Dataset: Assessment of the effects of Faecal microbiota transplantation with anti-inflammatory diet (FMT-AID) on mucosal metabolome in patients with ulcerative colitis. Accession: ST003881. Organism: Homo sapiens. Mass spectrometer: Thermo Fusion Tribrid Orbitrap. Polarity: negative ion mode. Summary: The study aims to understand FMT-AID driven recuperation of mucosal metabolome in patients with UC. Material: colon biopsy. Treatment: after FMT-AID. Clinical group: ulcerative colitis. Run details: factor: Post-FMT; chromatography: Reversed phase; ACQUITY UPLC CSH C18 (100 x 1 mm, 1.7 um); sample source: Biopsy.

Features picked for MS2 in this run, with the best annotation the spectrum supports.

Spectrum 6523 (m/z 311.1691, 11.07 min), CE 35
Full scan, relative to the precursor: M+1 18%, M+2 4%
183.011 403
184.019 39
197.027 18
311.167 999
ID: Ion formula C17H27O3S-; adduct and structure open. Likely class: Benzene and substituted derivatives.
Peak assignments: m/z 183.011 C8H7O3S-; m/z 197.027 C9H9O3S-; m/z 311.167 C17H27O3S- precursor

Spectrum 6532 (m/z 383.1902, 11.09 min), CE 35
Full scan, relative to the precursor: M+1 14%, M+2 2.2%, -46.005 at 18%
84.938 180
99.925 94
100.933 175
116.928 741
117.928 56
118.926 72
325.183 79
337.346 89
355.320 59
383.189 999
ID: Unknown.

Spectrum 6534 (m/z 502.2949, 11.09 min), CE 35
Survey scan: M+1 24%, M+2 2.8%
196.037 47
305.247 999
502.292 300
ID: Lipid: LPE 20:3 (C25H46NO7P, [M-H]-).
Peak assignments: m/z 196.037 C5H11NO5P-; m/z 305.247 C20H33O2-; m/z 502.292 C25H45NO7P- precursor

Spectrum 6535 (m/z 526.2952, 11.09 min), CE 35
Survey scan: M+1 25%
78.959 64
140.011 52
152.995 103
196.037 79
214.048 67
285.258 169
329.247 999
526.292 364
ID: Lipid: LPE 22:5 (C27H46NO7P, [M-H]-).
Peak assignments: m/z 78.959 O3P-; m/z 140.011 C2H7NO4P-; m/z 152.995 C3H6O5P-; m/z 196.037 C5H11NO5P-; m/z 214.048 C5H13NO6P-; m/z 285.258 C21H33-; m/z 329.247 C22H33O2-; m/z 526.292 C27H45NO7P- precursor

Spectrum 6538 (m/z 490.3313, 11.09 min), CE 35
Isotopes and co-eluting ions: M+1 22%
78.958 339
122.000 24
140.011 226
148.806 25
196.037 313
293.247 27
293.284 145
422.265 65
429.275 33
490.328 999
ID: Ion formula C25H49NO6P-; adduct and structure open. Likely class: Glycerophospholipids.
Peak assignments: m/z 78.958 O3P-; m/z 122.000 C2H5NO3P-; m/z 140.011 C2H7NO4P-; m/z 196.037 C5H11NO5P-; m/z 293.247 C19H33O2-; m/z 293.284 C20H37O-; m/z 422.265 C20H41NO6P- (loss of C5H8); m/z 429.275 C23H42O5P- (loss of C2H7NO); m/z 490.328 C25H49NO6P- precursor

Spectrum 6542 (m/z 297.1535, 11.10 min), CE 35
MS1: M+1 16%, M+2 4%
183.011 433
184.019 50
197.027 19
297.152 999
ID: Likely formula C16H26O3S ([M-H]-, ion C16H25O3S-). Likely class: Benzene and substituted derivatives.
Peak assignments: m/z 183.011 C8H7O3S-; m/z 184.019 C8H8O3S-•; m/z 197.027 C9H9O3S-; m/z 297.152 C16H25O3S- precursor
Structure candidates for C16H26O3S [M-H]-, most likely first: 4-decan-3-ylbenzenesulfonic acid, CCCCCCCC(CC)c1ccc(S(=O)(=O)O)cc1 (19%); 4-decan-2-ylbenzenesulfonic acid, CCCCCCCCC(C)c1ccc(S(=O)(=O)O)cc1 (7%); 4-decylbenzenesulfonic acid, CCCCCCCCCCc1ccc(S(=O)(=O)O)cc1 (5%); 4-decan-5-ylbenzenesulfonic acid, CCCCCC(CCCC)c1ccc(S(=O)(=O)O)cc1 (4%); C10-LAS, CCCCCCC(CCC)c1ccc(S(=O)(=O)O)cc1 (4%); other (61%)

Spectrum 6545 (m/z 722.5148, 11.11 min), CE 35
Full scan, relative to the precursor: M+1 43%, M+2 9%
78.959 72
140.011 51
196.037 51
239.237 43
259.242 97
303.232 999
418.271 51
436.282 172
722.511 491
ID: Likely formula C41H74NO7P ([M-H]-, ion C41H73NO7P-).
Peak assignments: m/z 78.959 O3P-; m/z 140.011 C2H7NO4P-; m/z 196.037 C5H11NO5P-; m/z 239.237 C16H31O-; m/z 259.242 C19H31-; m/z 303.232 C20H31O2-; m/z 418.271 C21H41NO5P-; m/z 436.282 C21H43NO6P-; m/z 722.511 C41H73NO7P- precursor

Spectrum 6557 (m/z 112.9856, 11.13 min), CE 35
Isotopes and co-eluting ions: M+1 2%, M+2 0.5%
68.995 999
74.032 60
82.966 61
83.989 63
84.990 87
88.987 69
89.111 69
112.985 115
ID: Likely formula C2HF3O2 ([M-H]-, ion C2F3O2-).
Peak assignments: m/z 68.995 CF3- (loss of CO2); m/z 84.990 CF3O- (loss of CO); m/z 112.985 C2F3O2- precursor
Structure candidates for C2HF3O2 [M-H]-, most likely first: Trifluoroacetic acid, O=C(O)C(F)(F)F (50%); 2,2-difluoro-2-hydroxyacetyl fluoride, O=C(F)C(O)(F)F (16%); other (34%)

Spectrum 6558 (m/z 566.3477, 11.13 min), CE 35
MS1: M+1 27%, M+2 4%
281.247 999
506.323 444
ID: Level 3: LPC 18:1 | C26H52NO7P | [M+HCOO]-.
Peak assignments: m/z 281.247 C18H33O2-; m/z 506.323 C25H49NO7P- (loss of C2H4O2)

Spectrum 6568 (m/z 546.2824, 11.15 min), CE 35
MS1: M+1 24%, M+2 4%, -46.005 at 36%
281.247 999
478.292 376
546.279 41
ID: Ion formula C24H46NNaO9P-; adduct and structure open. Likely class: Glycerophospholipids. Another ion of the same compound would help confirm this.
Peak assignments: m/z 281.247 C18H33O2-; m/z 478.292 C23H45NO7P- (loss of CHNaO2); m/z 546.279 C24H46NNaO9P- precursor

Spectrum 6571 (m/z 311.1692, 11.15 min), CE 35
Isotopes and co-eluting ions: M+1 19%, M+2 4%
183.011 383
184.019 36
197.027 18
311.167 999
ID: Ion formula C17H27O3S-; adduct and structure open. Likely class: Benzene and substituted derivatives.
Peak assignments: m/z 183.011 C8H7O3S-; m/z 197.027 C9H9O3S-; m/z 311.167 C17H27O3S- precursor

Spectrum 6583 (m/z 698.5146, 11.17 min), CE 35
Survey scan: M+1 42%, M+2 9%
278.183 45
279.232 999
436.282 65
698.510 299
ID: Likely formula C39H74NO7P ([M-H]-, ion C39H73NO7P-). Likely class: Glycerophospholipids.
Peak assignments: m/z 279.232 C18H31O2-; m/z 436.282 C21H43NO6P-; m/z 698.510 C39H73NO7P- precursor

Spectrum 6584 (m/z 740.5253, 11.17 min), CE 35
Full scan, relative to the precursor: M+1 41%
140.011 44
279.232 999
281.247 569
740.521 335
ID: PE 18:1_18:2, C41H76NO8P, [M-H]-; phosphatidylethanolamine by its class-specific fragments. Double-bond positions are not determined.
Peak assignments: m/z 140.011 C2H7NO4P-; m/z 279.232 C18H31O2-; m/z 281.247 C18H33O2-; m/z 740.521 C41H75NO8P- precursor

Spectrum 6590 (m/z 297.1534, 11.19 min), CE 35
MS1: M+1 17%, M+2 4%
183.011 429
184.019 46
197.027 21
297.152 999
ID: Likely formula C16H26O3S ([M-H]-, ion C16H25O3S-). Likely class: Benzene and substituted derivatives.
Peak assignments: m/z 183.011 C8H7O3S-; m/z 184.019 C8H8O3S-•; m/z 197.027 C9H9O3S-; m/z 297.152 C16H25O3S- precursor
Structure candidates for C16H26O3S [M-H]-, most likely first: 4-decan-3-ylbenzenesulfonic acid, CCCCCCCC(CC)c1ccc(S(=O)(=O)O)cc1 (19%); 4-decan-2-ylbenzenesulfonic acid, CCCCCCCCC(C)c1ccc(S(=O)(=O)O)cc1 (7%); 4-decylbenzenesulfonic acid, CCCCCCCCCCc1ccc(S(=O)(=O)O)cc1 (5%); 4-decan-5-ylbenzenesulfonic acid, CCCCCC(CCCC)c1ccc(S(=O)(=O)O)cc1 (4%); C10-LAS, CCCCCCC(CCC)c1ccc(S(=O)(=O)O)cc1 (4%); other (61%)

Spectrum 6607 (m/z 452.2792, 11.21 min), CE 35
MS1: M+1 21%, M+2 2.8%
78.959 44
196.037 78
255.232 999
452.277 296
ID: Fragments are those of a lysophosphatidylethanolamine. Mass fits LPE 16:0, C21H44NO7P, as [M-H]-.
Peak assignments: m/z 78.959 O3P-; m/z 196.037 C5H11NO5P-; m/z 255.232 C16H31O2-; m/z 452.277 C21H43NO7P- precursor

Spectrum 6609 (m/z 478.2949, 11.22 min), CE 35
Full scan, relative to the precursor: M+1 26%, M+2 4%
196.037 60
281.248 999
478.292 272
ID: Lipid: LPE 18:1 (C23H46NO7P, [M-H]-).
Peak assignments: m/z 196.037 C5H11NO5P-; m/z 281.248 C18H33O2-; m/z 478.292 C23H45NO7P- precursor

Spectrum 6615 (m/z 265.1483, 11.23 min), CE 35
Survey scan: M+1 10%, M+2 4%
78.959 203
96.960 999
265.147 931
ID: [M-H]- of C12H26O4S: Dodecyl sulfate, CCCCCCCCCCCCOS(=O)(=O)O, or an isomer much like it.
Peak assignments: m/z 96.960 HO4S-; m/z 265.147 C12H25O4S- precursor
Structure candidates for C12H26O4S [M-H]-, most likely first: Dodecyl sulfate, CCCCCCCCCCCCOS(=O)(=O)O (90%); other (10%)

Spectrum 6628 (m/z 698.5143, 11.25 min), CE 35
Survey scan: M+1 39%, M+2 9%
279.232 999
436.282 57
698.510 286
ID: Likely formula C39H74NO7P ([M-H]-, ion C39H73NO7P-). Likely class: Glycerophospholipids.
Peak assignments: m/z 279.232 C18H31O2-; m/z 436.282 C21H43NO6P-; m/z 698.510 C39H73NO7P- precursor

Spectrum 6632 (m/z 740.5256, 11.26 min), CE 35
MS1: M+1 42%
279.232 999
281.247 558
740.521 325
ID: [M-H]- of PE 18:1_18:2, C41H76NO8P (rule-based lipid annotation).
Peak assignments: m/z 279.232 C18H31O2-; m/z 281.247 C18H33O2-; m/z 740.521 C41H75NO8P- precursor

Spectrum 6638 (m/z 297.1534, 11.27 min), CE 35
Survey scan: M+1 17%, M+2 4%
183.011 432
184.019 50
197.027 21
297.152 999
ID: Likely formula C16H26O3S ([M-H]-, ion C16H25O3S-). Likely class: Benzene and substituted derivatives.
Peak assignments: m/z 183.011 C8H7O3S-; m/z 184.019 C8H8O3S-•; m/z 197.027 C9H9O3S-; m/z 297.152 C16H25O3S- precursor
Structure candidates for C16H26O3S [M-H]-, most likely first: 4-decan-3-ylbenzenesulfonic acid, CCCCCCCC(CC)c1ccc(S(=O)(=O)O)cc1 (19%); 4-decan-2-ylbenzenesulfonic acid, CCCCCCCCC(C)c1ccc(S(=O)(=O)O)cc1 (7%); 4-decylbenzenesulfonic acid, CCCCCCCCCCc1ccc(S(=O)(=O)O)cc1 (5%); 4-decan-5-ylbenzenesulfonic acid, CCCCCC(CCCC)c1ccc(S(=O)(=O)O)cc1 (4%); C10-LAS, CCCCCCC(CCC)c1ccc(S(=O)(=O)O)cc1 (4%); other (61%)

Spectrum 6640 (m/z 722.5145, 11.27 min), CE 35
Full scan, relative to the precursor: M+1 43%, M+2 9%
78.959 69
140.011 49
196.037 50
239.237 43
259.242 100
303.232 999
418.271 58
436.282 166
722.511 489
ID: Likely formula C41H74NO7P ([M-H]-, ion C41H73NO7P-). Likely class: Glycerophospholipids.
Peak assignments: m/z 78.959 O3P-; m/z 140.011 C2H7NO4P-; m/z 196.037 C5H11NO5P-; m/z 239.237 C16H31O-; m/z 259.242 C19H31-; m/z 303.232 C20H31O2-; m/z 418.271 C21H41NO5P-; m/z 436.282 C21H43NO6P-; m/z 722.511 C41H73NO7P- precursor

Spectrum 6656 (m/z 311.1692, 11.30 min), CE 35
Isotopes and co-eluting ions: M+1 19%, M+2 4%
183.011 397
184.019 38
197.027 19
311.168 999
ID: Ion formula C17H27O3S-; adduct and structure open. Likely class: Benzene and substituted derivatives.
Peak assignments: m/z 183.011 C8H7O3S-; m/z 197.027 C9H9O3S-; m/z 311.168 C17H27O3S- precursor

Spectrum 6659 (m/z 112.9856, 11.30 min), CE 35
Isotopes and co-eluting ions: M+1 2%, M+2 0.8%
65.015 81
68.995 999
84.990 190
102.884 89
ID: Likely formula C2HF3O2 ([M-H]-, ion C2F3O2-). Likely class: Carboxylic acids and derivatives.
Peak assignments: m/z 68.995 CF3- (loss of CO2); m/z 84.990 CF3O- (loss of CO)
Structure candidates for C2HF3O2 [M-H]-, most likely first: Trifluoroacetic acid, O=C(O)C(F)(F)F (41%); 2,2-difluoro-2-hydroxyacetyl fluoride, O=C(F)C(O)(F)F (24%); other (35%)

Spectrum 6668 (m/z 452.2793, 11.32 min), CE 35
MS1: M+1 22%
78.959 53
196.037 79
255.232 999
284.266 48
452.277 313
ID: Fragments are those of a lysophosphatidylethanolamine. Mass fits LPE 16:0, C21H44NO7P, as [M-H]-. Branching and the place of the chain on the backbone are not determined.
Peak assignments: m/z 78.959 O3P-; m/z 196.037 C5H11NO5P-; m/z 255.232 C16H31O2-; m/z 452.277 C21H43NO7P- precursor

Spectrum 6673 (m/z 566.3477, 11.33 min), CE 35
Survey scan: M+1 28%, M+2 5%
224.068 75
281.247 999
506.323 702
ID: lysophosphatidylcholine; LPC 18:1; C26H52NO7P; [M+HCOO]-. The chain is known only by its carbons and double bonds.
Peak assignments: m/z 224.068 C7H15NO5P-; m/z 281.247 C18H33O2-; m/z 506.323 C25H49NO7P- (loss of C2H4O2)

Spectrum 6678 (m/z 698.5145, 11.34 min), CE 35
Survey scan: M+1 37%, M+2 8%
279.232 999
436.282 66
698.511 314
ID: Likely formula C39H74NO7P ([M-H]-, ion C39H73NO7P-). Likely class: Glycerophospholipids.
Peak assignments: m/z 279.232 C18H31O2-; m/z 436.282 C21H43NO6P-; m/z 698.511 C39H73NO7P- precursor

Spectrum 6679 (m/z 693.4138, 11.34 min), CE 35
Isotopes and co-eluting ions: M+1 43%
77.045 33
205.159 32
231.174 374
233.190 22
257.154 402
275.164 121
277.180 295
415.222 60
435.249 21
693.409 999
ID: Likely formula C40H58N2O8 ([M-H]-, ion C40H57N2O8-). Likely class: Carboxylic acids and derivatives.
Peak assignments: m/z 205.159 C14H21O-; m/z 231.174 C16H23O-; m/z 233.190 C16H25O-; m/z 257.154 C17H21O2-; m/z 275.164 C17H23O3-; m/z 277.180 C17H25O3-; m/z 415.222 C23H31N2O5-; m/z 435.249 C23H35N2O6-; m/z 693.409 C40H57N2O8- precursor
Structure candidates for C40H58N2O8 [M-H]-, most likely first: CC(C)(C)c1cc(C=CC(=O)OCCNC(=O)C(=O)NCCOC(=O)CCc2cc(C(C)(C)C)c(O)c(C(C)(C)C)c2)cc(C(C)(C)C)c1O (in silico) (22%); other (78%)

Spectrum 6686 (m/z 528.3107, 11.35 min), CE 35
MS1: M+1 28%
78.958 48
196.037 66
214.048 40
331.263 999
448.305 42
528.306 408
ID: [M-H]- of LPE 22:4, C27H48NO7P (rule-based lipid annotation).
Peak assignments: m/z 78.958 O3P-; m/z 196.037 C5H11NO5P-; m/z 214.048 C5H13NO6P-; m/z 331.263 C22H35O2-; m/z 528.306 C27H47NO7P- precursor

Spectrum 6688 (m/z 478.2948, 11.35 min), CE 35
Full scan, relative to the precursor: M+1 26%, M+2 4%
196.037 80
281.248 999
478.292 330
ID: lysophosphatidylethanolamine; LPE 18:1; C23H46NO7P; [M-H]-.
Peak assignments: m/z 196.037 C5H11NO5P-; m/z 281.248 C18H33O2-; m/z 478.292 C23H45NO7P- precursor

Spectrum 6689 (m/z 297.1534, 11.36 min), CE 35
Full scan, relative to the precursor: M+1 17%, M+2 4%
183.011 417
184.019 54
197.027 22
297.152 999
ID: Likely formula C16H26O3S ([M-H]-, ion C16H25O3S-). Likely class: Benzene and substituted derivatives.
Peak assignments: m/z 183.011 C8H7O3S-; m/z 184.019 C8H8O3S-•; m/z 197.027 C9H9O3S-; m/z 297.152 C16H25O3S- precursor
Structure candidates for C16H26O3S [M-H]-, most likely first: 4-decan-3-ylbenzenesulfonic acid, CCCCCCCC(CC)c1ccc(S(=O)(=O)O)cc1 (19%); 4-decan-2-ylbenzenesulfonic acid, CCCCCCCCC(C)c1ccc(S(=O)(=O)O)cc1 (7%); 4-decylbenzenesulfonic acid, CCCCCCCCCCc1ccc(S(=O)(=O)O)cc1 (5%); 4-decan-5-ylbenzenesulfonic acid, CCCCCC(CCCC)c1ccc(S(=O)(=O)O)cc1 (4%); C10-LAS, CCCCCCC(CCC)c1ccc(S(=O)(=O)O)cc1 (4%); other (61%)

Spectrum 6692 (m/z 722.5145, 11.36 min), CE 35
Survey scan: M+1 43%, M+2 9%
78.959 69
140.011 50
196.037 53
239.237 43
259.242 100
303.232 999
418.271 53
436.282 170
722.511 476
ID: Likely formula C41H74NO7P ([M-H]-, ion C41H73NO7P-).
Peak assignments: m/z 78.959 O3P-; m/z 140.011 C2H7NO4P-; m/z 196.037 C5H11NO5P-; m/z 239.237 C16H31O-; m/z 259.242 C19H31-; m/z 303.232 C20H31O2-; m/z 418.271 C21H41NO5P-; m/z 436.282 C21H43NO6P-; m/z 722.511 C41H73NO7P- precursor

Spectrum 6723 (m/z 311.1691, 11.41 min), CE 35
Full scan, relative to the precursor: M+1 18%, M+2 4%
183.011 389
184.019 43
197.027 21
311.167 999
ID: Ion formula C17H27O3S-; adduct and structure open. Likely class: Benzene and substituted derivatives.
Peak assignments: m/z 183.011 C8H7O3S-; m/z 184.019 C8H8O3S-•; m/z 197.027 C9H9O3S-; m/z 311.167 C17H27O3S- precursor

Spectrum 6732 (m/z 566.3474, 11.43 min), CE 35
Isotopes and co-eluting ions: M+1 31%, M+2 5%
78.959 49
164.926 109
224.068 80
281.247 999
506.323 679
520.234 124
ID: Level 3: LPC 18:1 | C26H52NO7P | [M+HCOO]-.
Peak assignments: m/z 78.959 O3P-; m/z 224.068 C7H15NO5P-; m/z 281.247 C18H33O2-; m/z 506.323 C25H49NO7P- (loss of C2H4O2)

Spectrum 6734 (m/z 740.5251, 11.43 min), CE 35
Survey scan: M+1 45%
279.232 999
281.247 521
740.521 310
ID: Level 3: PE 18:1_18:2 | C41H76NO8P | [M-H]-.
Peak assignments: m/z 279.232 C18H31O2-; m/z 281.247 C18H33O2-; m/z 740.521 C41H75NO8P- precursor

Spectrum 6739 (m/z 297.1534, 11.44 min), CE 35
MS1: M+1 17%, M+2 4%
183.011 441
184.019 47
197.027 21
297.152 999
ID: Likely formula C16H26O3S ([M-H]-, ion C16H25O3S-). Likely class: Benzene and substituted derivatives.
Peak assignments: m/z 183.011 C8H7O3S-; m/z 184.019 C8H8O3S-•; m/z 197.027 C9H9O3S-; m/z 297.152 C16H25O3S- precursor
Structure candidates for C16H26O3S [M-H]-, most likely first: 4-decan-3-ylbenzenesulfonic acid, CCCCCCCC(CC)c1ccc(S(=O)(=O)O)cc1 (19%); 4-decan-2-ylbenzenesulfonic acid, CCCCCCCCC(C)c1ccc(S(=O)(=O)O)cc1 (7%); 4-decylbenzenesulfonic acid, CCCCCCCCCCc1ccc(S(=O)(=O)O)cc1 (5%); 4-decan-5-ylbenzenesulfonic acid, CCCCCC(CCCC)c1ccc(S(=O)(=O)O)cc1 (4%); C10-LAS, CCCCCCC(CCC)c1ccc(S(=O)(=O)O)cc1 (4%); other (61%)

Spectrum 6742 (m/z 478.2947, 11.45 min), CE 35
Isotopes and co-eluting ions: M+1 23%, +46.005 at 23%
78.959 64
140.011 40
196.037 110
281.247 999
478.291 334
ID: LPE 18:1, C23H46NO7P, [M-H]-; lysophosphatidylethanolamine by its class-specific fragments.
Peak assignments: m/z 78.959 O3P-; m/z 140.011 C2H7NO4P-; m/z 196.037 C5H11NO5P-; m/z 281.247 C18H33O2-; m/z 478.291 C23H45NO7P- precursor

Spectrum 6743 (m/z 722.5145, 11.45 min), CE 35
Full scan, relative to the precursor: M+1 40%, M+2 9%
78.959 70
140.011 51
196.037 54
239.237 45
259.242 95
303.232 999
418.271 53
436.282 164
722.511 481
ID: Likely formula C41H74NO7P ([M-H]-, ion C41H73NO7P-). Likely class: Glycerophospholipids.
Peak assignments: m/z 78.959 O3P-; m/z 140.011 C2H7NO4P-; m/z 196.037 C5H11NO5P-; m/z 239.237 C16H31O-; m/z 259.242 C19H31-; m/z 303.232 C20H31O2-; m/z 418.271 C21H41NO5P-; m/z 436.282 C21H43NO6P-; m/z 722.511 C41H73NO7P- precursor

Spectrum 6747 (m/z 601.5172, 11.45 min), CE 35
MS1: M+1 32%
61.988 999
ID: Precursor ion composition C34H69N2O6-; no structure assigned.
